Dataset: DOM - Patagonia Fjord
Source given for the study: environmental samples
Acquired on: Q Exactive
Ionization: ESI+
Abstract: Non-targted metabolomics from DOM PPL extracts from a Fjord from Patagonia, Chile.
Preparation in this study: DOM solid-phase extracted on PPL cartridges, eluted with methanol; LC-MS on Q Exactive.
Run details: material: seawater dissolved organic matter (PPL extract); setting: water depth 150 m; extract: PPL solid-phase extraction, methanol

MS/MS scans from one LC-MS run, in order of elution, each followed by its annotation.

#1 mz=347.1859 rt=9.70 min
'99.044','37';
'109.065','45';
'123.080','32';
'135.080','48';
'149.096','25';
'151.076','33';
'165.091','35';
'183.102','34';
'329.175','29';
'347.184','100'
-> Composition C20H27O5+; not identified further. Confidence 1.00.
Fragment ions: 99.044 = C5H7O2+; 109.065 = C7H9O+; 151.076 = C9H11O2+; 183.102 = C10H15O3+; 329.175 = C20H25O4+ loss of H2O; 347.184 = C20H27O5+ precursor

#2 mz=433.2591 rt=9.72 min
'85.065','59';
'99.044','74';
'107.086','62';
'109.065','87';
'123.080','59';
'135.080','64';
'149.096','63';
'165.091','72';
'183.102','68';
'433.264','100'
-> Composition C25H37O6+; not identified further. Confidence 0.91.
Fragment ions: 85.065 = C5H9O+; 99.044 = C5H7O2+; 107.086 = C8H11+; 109.065 = C7H9O+; 183.102 = C10H15O3+; 433.264 = C25H37O6+ precursor

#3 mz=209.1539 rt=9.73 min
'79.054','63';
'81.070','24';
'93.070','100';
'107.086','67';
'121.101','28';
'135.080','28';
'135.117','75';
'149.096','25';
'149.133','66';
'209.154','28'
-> Composition C13H21O2+; not identified further. Confidence 1.00.
Fragment ions: 79.054 = C6H7+; 81.070 = C6H9+; 93.070 = C7H9+; 107.086 = C8H11+; 135.117 = C10H15+ loss of C3H6O2; 149.133 = C11H17+ loss of C2H4O2; 209.154 = C13H21O2+ precursor

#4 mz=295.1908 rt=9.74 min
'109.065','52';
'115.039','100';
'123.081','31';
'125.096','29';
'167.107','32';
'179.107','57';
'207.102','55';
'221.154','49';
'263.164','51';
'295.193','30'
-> Composition C17H27O4+; not identified further. Confidence 1.00.
Fragment ions: 109.065 = C7H9O+; 115.039 = C5H7O3+; 125.096 = C8H13O+; 167.107 = C10H15O2+; 179.107 = C11H15O2+; 207.102 = C12H15O3+ loss of C5H12O; 221.154 = C14H21O2+ loss of C3H6O2; 263.164 = C16H23O3+ loss of CH4O; 295.193 = C17H27O4+ precursor

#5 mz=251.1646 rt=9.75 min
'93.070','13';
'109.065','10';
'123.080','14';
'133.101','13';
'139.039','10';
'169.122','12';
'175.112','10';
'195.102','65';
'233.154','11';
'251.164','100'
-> C15H23O3+; most likely C15H22O3 as [M+H]+. No structure assigned. Confidence 0.78.
Fragment ions: 93.070 = C7H9+; 109.065 = C7H9O+; 139.039 = C7H7O3+; 169.122 = C10H17O2+ loss of C5H6O; 175.112 = C12H15O+ loss of C3H8O2; 195.102 = C11H15O3+ loss of C4H8; 233.154 = C15H21O2+ loss of H2O; 251.164 = C15H23O3+ precursor

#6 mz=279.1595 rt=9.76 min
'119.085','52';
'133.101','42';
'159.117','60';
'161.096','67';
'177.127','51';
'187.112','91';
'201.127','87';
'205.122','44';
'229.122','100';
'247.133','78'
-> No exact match. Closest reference: artemisinin, CC1CCC2C(C)C(=O)OC3OC4(C)CCC1C32OO4 ([M+H-H2O]+ 265.1434), shifted by +14.0157 (+CH2). 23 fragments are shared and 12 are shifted. That gives C16H23O4+. The formula is firmer than the structure.
Fragment ions: 119.085 = C9H11+; 159.117 = C12H15+; 161.096 = C11H13O+; 177.127 = C12H17O+; 187.112 = C13H15O+ loss of C3H8O3; 201.127 = C14H17O+ loss of C2H6O3; 205.122 = C13H17O2+ loss of C3H6O2; 229.122 = C15H17O2+ loss of CH6O2; 247.133 = C15H19O3+ loss of CH4O

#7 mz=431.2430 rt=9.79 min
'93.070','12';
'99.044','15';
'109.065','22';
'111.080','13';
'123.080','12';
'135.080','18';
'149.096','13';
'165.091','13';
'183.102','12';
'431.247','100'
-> No annotation.

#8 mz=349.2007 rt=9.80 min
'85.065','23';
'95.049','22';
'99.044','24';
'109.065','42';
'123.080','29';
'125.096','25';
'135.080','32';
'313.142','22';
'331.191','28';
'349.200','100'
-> Composition C20H29O5+; not identified further. Confidence 0.99.
Fragment ions: 85.065 = C5H9O+; 95.049 = C6H7O+; 99.044 = C5H7O2+; 109.065 = C7H9O+; 125.096 = C8H13O+; 331.191 = C20H27O4+ loss of H2O; 349.200 = C20H29O5+ precursor

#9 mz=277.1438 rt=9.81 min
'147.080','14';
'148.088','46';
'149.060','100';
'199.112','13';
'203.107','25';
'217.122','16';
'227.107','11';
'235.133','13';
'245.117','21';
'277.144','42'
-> Composition C16H21O4+; not identified further. Confidence 1.00.
Fragment ions: 147.080 = C10H11O+; 148.088 = C10H12O+•; 149.060 = C9H9O2+; 199.112 = C14H15O+ loss of C2H6O3; 203.107 = C13H15O2+ loss of C3H6O2; 217.122 = C14H17O2+ loss of C2H4O2; 227.107 = C15H15O2+ loss of CH6O2; 235.133 = C14H19O3+ loss of C2H2O; 245.117 = C15H17O3+ loss of CH4O; 277.144 = C16H21O4+ precursor

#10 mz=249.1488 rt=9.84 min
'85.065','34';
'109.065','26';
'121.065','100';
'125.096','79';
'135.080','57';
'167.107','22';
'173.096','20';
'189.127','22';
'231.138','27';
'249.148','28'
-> Composition C15H21O3+; not identified further. Confidence 1.00.
Fragment ions: 85.065 = C5H9O+; 109.065 = C7H9O+; 125.096 = C8H13O+; 167.107 = C10H15O2+ loss of C5H6O; 173.096 = C12H13O+ loss of C3H8O2; 189.127 = C13H17O+ loss of C2H4O2; 231.138 = C15H19O2+ loss of H2O; 249.148 = C15H21O3+ precursor

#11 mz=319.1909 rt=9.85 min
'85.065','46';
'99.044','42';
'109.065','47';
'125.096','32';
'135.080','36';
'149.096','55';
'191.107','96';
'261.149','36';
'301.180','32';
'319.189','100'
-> Composition C19H27O4+; not identified further. Confidence 1.00.
Fragment ions: 85.065 = C5H9O+; 99.044 = C5H7O2+; 109.065 = C7H9O+; 125.096 = C8H13O+; 191.107 = C12H15O2+; 261.149 = C16H21O3+ loss of C3H6O; 301.180 = C19H25O3+ loss of H2O; 319.189 = C19H27O4+ precursor

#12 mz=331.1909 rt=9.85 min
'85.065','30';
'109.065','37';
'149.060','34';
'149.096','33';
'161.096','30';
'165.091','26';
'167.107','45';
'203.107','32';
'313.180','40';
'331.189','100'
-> Composition C20H27O4+; not identified further. Confidence 1.00.
Fragment ions: 85.065 = C5H9O+; 109.065 = C7H9O+; 149.060 = C9H9O2+; 161.096 = C11H13O+; 167.107 = C10H15O2+; 203.107 = C13H15O2+; 313.180 = C20H25O3+ loss of H2O; 331.189 = C20H27O4+ precursor

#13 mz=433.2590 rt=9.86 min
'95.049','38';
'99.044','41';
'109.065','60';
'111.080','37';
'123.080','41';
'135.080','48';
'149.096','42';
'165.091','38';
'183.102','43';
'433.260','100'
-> Composition C25H37O6+; not identified further. Confidence 0.91.
Fragment ions: 95.049 = C6H7O+; 99.044 = C5H7O2+; 109.065 = C7H9O+; 111.080 = C7H11O+; 183.102 = C10H15O3+; 433.260 = C25H37O6+ precursor

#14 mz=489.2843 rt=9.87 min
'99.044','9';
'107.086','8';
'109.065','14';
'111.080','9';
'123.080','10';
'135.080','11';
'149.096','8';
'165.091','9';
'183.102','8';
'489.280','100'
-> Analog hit: [(2E,6Z,10Z)-7,11-bis(acetyloxymethyl)-3,15-dimethylhexadeca-2,6,10,14-tetraenyl] acetate | CC(=O)OCC=C(C)CCC=C(CCC=C(CCC=C(C)C)COC(C)=O)COC(C)=O | [M+Na]+ | delta +18.0106 | +H2O. 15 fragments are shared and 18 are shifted. That gives C26H42NaO7+. The scaffold is a hypothesis.
Fragment ions: 99.044 = C5H7O2+; 107.086 = C8H11+; 109.065 = C7H9O+; 111.080 = C7H11O+; 489.280 = C26H42NaO7+ precursor

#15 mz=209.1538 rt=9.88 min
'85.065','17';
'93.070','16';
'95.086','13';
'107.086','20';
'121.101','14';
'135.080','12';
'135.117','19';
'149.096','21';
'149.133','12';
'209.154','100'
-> Composition C13H21O2+; not identified further. Confidence 1.00.
Fragment ions: 85.065 = C5H9O+; 93.070 = C7H9+; 95.086 = C7H11+; 107.086 = C8H11+; 135.117 = C10H15+ loss of C3H6O2; 149.133 = C11H17+ loss of C2H4O2; 209.154 = C13H21O2+ precursor

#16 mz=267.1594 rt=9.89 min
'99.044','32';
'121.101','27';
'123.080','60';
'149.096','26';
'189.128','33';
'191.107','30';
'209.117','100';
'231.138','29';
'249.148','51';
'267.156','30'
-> Composition C15H23O4+; not identified further. Confidence 1.00.
Fragment ions: 99.044 = C5H7O2+; 189.128 = C13H17O+ loss of C2H6O3; 191.107 = C12H15O2+ loss of C3H8O2; 209.117 = C12H17O3+ loss of C3H6O; 231.138 = C15H19O2+ loss of 2 H2O; 249.148 = C15H21O3+ loss of H2O

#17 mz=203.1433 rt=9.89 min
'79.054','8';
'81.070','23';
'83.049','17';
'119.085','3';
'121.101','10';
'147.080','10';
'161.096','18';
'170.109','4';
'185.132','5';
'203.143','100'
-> Composition C14H19O+; not identified further. Confidence 1.00.
Fragment ions: 79.054 = C6H7+; 81.070 = C6H9+; 83.049 = C5H7O+; 119.085 = C9H11+ loss of C5H8O; 147.080 = C10H11O+ loss of C4H8; 161.096 = C11H13O+ loss of C3H6; 170.109 = C13H14+•; 185.132 = C14H17+ loss of H2O; 203.143 = C14H19O+ precursor

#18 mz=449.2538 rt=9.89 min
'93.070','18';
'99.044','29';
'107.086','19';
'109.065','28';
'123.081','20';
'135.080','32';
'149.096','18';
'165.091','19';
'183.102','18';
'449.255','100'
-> Level 4: C25H37O7+.
Fragment ions: 93.070 = C7H9+; 99.044 = C5H7O2+; 107.086 = C8H11+; 109.065 = C7H9O+; 183.102 = C10H15O3+; 449.255 = C25H37O7+ precursor

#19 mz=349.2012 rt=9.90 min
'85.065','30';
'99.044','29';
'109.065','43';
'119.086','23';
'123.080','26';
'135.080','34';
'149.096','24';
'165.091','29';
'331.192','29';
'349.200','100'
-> Composition C20H29O5+; not identified further. Confidence 0.99.
Fragment ions: 85.065 = C5H9O+; 99.044 = C5H7O2+; 109.065 = C7H9O+; 119.086 = C9H11+; 349.200 = C20H29O5+ precursor

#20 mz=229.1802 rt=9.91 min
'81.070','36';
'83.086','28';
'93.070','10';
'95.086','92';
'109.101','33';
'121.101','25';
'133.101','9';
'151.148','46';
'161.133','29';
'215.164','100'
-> C13H25O3+; most likely C13H24O3 as [M+H]+. No structure assigned. Likely class: Fatty Acyls. Confidence 0.99.
Fragment ions: 81.070 = C6H9+; 83.086 = C6H11+; 93.070 = C7H9+; 95.086 = C7H11+; 109.101 = C8H13+; 151.148 = C11H19+ loss of C2H6O3; 161.133 = C12H17+ loss of CH8O3; 215.164 = C12H23O3+ loss of CH2

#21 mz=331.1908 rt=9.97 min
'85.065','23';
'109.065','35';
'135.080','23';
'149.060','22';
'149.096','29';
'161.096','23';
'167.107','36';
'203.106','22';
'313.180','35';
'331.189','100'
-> Composition C20H27O4+; not identified further. Confidence 0.99.
Fragment ions: 85.065 = C5H9O+; 109.065 = C7H9O+; 149.060 = C9H9O2+; 161.096 = C11H13O+; 167.107 = C10H15O2+; 203.106 = C13H15O2+; 313.180 = C20H25O3+ loss of H2O; 331.189 = C20H27O4+ precursor

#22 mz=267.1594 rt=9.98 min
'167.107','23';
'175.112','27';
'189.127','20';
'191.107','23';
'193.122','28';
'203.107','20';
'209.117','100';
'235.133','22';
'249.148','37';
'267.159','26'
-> Composition C15H23O4+; not identified further. Confidence 1.00.
Fragment ions: 167.107 = C10H15O2+; 175.112 = C12H15O+ loss of C3H8O3; 189.127 = C13H17O+ loss of C2H6O3; 191.107 = C12H15O2+ loss of C3H8O2; 193.122 = C12H17O2+ loss of C3H6O2; 203.107 = C13H15O2+ loss of C2H8O2; 209.117 = C12H17O3+ loss of C3H6O; 235.133 = C14H19O3+ loss of CH4O; 249.148 = C15H21O3+ loss of H2O; 267.159 = C15H23O4+ precursor

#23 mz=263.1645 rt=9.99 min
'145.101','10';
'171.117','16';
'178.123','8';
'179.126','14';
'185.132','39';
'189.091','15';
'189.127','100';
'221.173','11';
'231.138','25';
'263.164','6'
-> Composition C16H23O3+; not identified further. Confidence 1.00.
Fragment ions: 171.117 = C13H15+ loss of C3H8O3; 185.132 = C14H17+ loss of C2H6O3; 189.091 = C12H13O2+ loss of C4H10O; 189.127 = C13H17O+ loss of C3H6O2; 231.138 = C15H19O2+ loss of CH4O; 263.164 = C16H23O3+ precursor

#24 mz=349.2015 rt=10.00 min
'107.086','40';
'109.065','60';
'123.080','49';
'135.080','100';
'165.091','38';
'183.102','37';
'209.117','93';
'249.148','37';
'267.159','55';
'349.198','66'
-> No annotation.

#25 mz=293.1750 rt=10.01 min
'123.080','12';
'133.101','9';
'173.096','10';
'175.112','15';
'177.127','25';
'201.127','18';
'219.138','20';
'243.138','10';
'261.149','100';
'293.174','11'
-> C17H25O4+; most likely C17H24O4 as [M+H]+. No structure assigned. Confidence 0.79.
Fragment ions: 173.096 = C12H13O+; 175.112 = C12H15O+; 177.127 = C12H17O+; 201.127 = C14H17O+ loss of C3H8O3; 219.138 = C14H19O2+ loss of C3H6O2; 243.138 = C16H19O2+ loss of CH6O2; 261.149 = C16H21O3+ loss of CH4O; 293.174 = C17H25O4+ precursor

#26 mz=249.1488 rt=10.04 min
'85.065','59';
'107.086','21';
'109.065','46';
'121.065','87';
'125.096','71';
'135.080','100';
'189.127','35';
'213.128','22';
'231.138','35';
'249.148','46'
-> Composition C15H21O3+; not identified further. Confidence 1.00. May be an in-source fragment of 22.
Fragment ions: 85.065 = C5H9O+; 107.086 = C8H11+; 109.065 = C7H9O+; 125.096 = C8H13O+; 189.127 = C13H17O+ loss of C2H4O2; 213.128 = C15H17O+ loss of 2 H2O; 231.138 = C15H19O2+ loss of H2O; 249.148 = C15H21O3+ precursor

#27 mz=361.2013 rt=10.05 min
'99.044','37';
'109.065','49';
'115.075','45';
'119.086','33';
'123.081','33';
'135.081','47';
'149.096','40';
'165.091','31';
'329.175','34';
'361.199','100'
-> No confident match or formula.

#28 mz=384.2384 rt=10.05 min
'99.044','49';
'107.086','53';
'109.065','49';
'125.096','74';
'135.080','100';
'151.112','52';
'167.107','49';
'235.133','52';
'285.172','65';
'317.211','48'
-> Ion formula probably C20H34NO6+. Confidence 0.81.
Fragment ions: 99.044 = C5H7O2+; 107.086 = C8H11+; 109.065 = C7H9O+; 125.096 = C8H13O+; 151.112 = C10H15O+; 167.107 = C10H15O2+; 235.133 = C14H19O3+; 285.172 = C18H23NO2+•

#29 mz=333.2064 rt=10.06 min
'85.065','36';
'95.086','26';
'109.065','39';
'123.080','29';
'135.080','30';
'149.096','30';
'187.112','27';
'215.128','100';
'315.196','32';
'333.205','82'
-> Composition C20H29O4+; not identified further. Confidence 1.00.
Fragment ions: 85.065 = C5H9O+; 95.086 = C7H11+; 109.065 = C7H9O+; 187.112 = C13H15O+; 215.128 = C11H19O4+; 315.196 = C20H27O3+ loss of H2O; 333.205 = C20H29O4+ precursor

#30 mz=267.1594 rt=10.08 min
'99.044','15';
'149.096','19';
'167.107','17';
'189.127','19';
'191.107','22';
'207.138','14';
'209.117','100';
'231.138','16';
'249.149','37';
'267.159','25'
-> Composition C15H23O4+; not identified further. Confidence 1.00.
Fragment ions: 99.044 = C5H7O2+; 167.107 = C10H15O2+; 189.127 = C13H17O+ loss of C2H6O3; 191.107 = C12H15O2+ loss of C3H8O2; 207.138 = C13H19O2+ loss of C2H4O2; 209.117 = C12H17O3+ loss of C3H6O; 231.138 = C15H19O2+ loss of 2 H2O; 249.149 = C15H21O3+ loss of H2O; 267.159 = C15H23O4+ precursor

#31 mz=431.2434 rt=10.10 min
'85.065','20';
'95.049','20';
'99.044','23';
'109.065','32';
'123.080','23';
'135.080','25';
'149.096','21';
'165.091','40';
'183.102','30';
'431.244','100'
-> Ion formula probably C25H35O6+. Confidence 0.88.
Fragment ions: 85.065 = C5H9O+; 95.049 = C6H7O+; 99.044 = C5H7O2+; 109.065 = C7H9O+; 183.102 = C10H15O3+; 431.244 = C25H35O6+ precursor

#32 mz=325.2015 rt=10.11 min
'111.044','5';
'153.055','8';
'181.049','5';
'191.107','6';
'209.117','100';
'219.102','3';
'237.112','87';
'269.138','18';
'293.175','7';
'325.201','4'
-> Ion formula probably C18H29O5+. Confidence 0.84.
Fragment ions: 111.044 = C6H7O2+; 153.055 = C8H9O3+; 181.049 = C9H9O4+; 191.107 = C12H15O2+; 209.117 = C12H17O3+; 237.112 = C13H17O4+ loss of C5H12O; 269.138 = C14H21O5+ loss of C4H8; 293.175 = C17H25O4+ loss of CH4O; 325.201 = C18H29O5+ precursor

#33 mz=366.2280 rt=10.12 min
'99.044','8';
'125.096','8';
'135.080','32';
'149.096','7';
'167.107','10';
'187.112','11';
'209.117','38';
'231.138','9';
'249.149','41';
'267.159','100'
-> C20H32NO5+; most likely C20H28O5 as [M+NH4]+. No structure assigned. Confidence 0.99.
Fragment ions: 99.044 = C5H7O2+; 125.096 = C8H13O+; 167.107 = C10H15O2+; 187.112 = C13H15O+; 209.117 = C12H17O3+; 231.138 = C15H19O2+; 249.149 = C15H21O3+; 267.159 = C15H23O4+ loss of C5H9NO

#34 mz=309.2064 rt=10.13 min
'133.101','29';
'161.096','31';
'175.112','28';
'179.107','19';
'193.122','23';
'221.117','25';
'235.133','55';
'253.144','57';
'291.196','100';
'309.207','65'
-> Composition C18H29O4+; not identified further. Confidence 0.98.
Fragment ions: 161.096 = C11H13O+; 175.112 = C12H15O+; 179.107 = C11H15O2+; 193.122 = C12H17O2+; 221.117 = C13H17O3+ loss of C5H12O; 235.133 = C14H19O3+ loss of C4H10O; 253.144 = C14H21O4+ loss of C4H8; 291.196 = C18H27O3+ loss of H2O; 309.207 = C18H29O4+ precursor

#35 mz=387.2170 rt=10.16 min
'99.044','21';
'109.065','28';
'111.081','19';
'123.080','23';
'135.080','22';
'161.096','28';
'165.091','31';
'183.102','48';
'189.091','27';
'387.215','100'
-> Composition C23H31O5+; not identified further. Confidence 0.99.
Fragment ions: 99.044 = C5H7O2+; 109.065 = C7H9O+; 111.081 = C7H11O+; 161.096 = C11H13O+; 183.102 = C10H15O3+; 189.091 = C12H13O2+; 387.215 = C23H31O5+ precursor

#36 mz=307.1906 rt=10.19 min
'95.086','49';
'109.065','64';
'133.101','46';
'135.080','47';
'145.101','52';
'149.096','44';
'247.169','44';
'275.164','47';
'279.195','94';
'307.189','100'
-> Composition C18H27O4+; not identified further. Confidence 1.00.
Fragment ions: 95.086 = C7H11+; 109.065 = C7H9O+; 247.169 = C16H23O2+ loss of C2H4O2; 275.164 = C17H23O3+ loss of CH4O; 279.195 = C17H27O3+ loss of CO; 307.189 = C18H27O4+ precursor

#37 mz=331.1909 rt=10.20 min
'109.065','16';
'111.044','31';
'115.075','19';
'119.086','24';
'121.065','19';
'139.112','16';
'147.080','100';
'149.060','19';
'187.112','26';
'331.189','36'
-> Composition C20H27O4+; not identified further. Confidence 0.99.
Fragment ions: 109.065 = C7H9O+; 111.044 = C6H7O2+; 115.075 = C6H11O2+; 119.086 = C9H11+; 139.112 = C9H15O+; 147.080 = C10H11O+; 149.060 = C9H9O2+; 187.112 = C13H15O+; 331.189 = C20H27O4+ precursor

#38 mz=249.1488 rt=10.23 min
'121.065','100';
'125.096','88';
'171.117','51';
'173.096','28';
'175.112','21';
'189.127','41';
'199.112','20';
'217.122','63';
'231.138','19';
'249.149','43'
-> Composition C15H21O3+; not identified further. Confidence 1.00.
Fragment ions: 125.096 = C8H13O+; 171.117 = C13H15+ loss of C2H6O3; 173.096 = C12H13O+ loss of C3H8O2; 175.112 = C12H15O+ loss of C3H6O2; 189.127 = C13H17O+ loss of C2H4O2; 199.112 = C14H15O+ loss of CH6O2; 217.122 = C14H17O2+ loss of CH4O; 231.138 = C15H19O2+ loss of H2O; 249.149 = C15H21O3+ precursor
